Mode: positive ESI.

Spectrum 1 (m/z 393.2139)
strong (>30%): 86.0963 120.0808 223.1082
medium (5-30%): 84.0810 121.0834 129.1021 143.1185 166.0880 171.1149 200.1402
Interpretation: C19H29N4O5+; most likely C19H28N4O5 as [M+H]+. No structure assigned. Likely class: Polypeptides. Retention time: 2.6 min.
Peak assignments: m/z 84.0810 C5H10N+; m/z 86.0963 C5H12N+; m/z 120.0808 C8H10N+; m/z 129.1021 C6H13N2O+; m/z 143.1185 C7H15N2O+; m/z 200.1402 C9H18N3O2+; m/z 223.1082 C11H15N2O3+

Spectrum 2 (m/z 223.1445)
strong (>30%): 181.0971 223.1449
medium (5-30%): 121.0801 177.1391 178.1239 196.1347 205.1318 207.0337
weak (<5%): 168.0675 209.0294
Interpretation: Ion formula C12H19N2O2+; adduct and structure open. Retention time: 3.1 min.
Peak assignments: m/z 177.1391 C11H17N2+ (CH2O2 lost); m/z 178.1239 C11H16NO+ (CH3NO lost); m/z 181.0971 C9H13N2O2+ (C3H6 lost); m/z 196.1347 C11H18NO2+ (HCN lost); m/z 223.1449 C12H19N2O2+ precursor

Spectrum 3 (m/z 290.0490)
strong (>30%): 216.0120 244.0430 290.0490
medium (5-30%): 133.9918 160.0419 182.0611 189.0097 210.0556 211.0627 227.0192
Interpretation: C14H12NO4S+; most likely C14H11NO4S as [M+H]+. No structure assigned. Retention time: 3.2 min.
Peak assignments: m/z 133.9918 C3H4NO3S+; m/z 182.0611 C12H8NO+; m/z 189.0097 C6H7NO4S+•; m/z 210.0556 C13H8NO2+ (CH4O2S lost); m/z 211.0627 C13H9NO2+•; m/z 216.0120 C11H6NO2S+ (C3H6O2 lost); m/z 244.0430 C13H10NO2S+ (CH2O2 lost); m/z 290.0490 C14H12NO4S+ precursor
Possible structures for C14H11NO4S [M+H]+ (probability): O=C1C2=C(SCCC(C(=O)O)N2)C(=O)c2ccccc21 (in silico) (20%); not listed (80%)

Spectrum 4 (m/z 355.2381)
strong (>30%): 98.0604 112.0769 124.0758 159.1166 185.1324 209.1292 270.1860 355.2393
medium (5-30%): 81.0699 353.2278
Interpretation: Ion formula C22H31N2O2+; adduct and structure open. Retention time: 3.6 min.
Peak assignments: m/z 81.0699 C6H9+; m/z 98.0604 C5H8NO+; m/z 112.0769 C6H10NO+; m/z 124.0758 C7H10NO+; m/z 159.1166 C12H15+; m/z 185.1324 C14H17+; m/z 209.1292 C11H17N2O2+; m/z 270.1860 C18H24NO+ (C4H7NO lost); m/z 355.2393 C22H31N2O2+ precursor

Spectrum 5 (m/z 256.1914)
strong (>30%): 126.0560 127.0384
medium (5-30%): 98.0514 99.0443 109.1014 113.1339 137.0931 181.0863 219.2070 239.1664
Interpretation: Ion formula C14H26NO3+; adduct and structure open. Retention time: 4.1 min.
Peak assignments: m/z 99.0443 C5H7O2+; m/z 109.1014 C8H13+; m/z 126.0560 C6H8NO2+; m/z 127.0384 C6H7O3+

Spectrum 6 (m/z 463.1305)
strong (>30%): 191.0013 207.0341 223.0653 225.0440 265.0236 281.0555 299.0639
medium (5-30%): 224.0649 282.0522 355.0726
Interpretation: Ion formula C23H22F3N2O3S+; adduct and structure open. Retention time: 7.4 min.
Peak assignments: m/z 282.0522 C17H7F3N+

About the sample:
Sample origin: Eggerthella lenta
Instrument: maXis
Study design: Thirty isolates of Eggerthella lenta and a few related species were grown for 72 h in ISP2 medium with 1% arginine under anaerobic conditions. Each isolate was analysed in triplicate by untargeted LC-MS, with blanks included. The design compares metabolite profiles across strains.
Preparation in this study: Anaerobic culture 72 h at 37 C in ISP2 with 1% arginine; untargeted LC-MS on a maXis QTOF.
Method: maXis
Time: 72 h
Setting: anaerobic, 37 C
Strain: AN51LG
Medium: ISP2 with 1% arginine
Study: UCSF E lenta cultures of 30 isolates
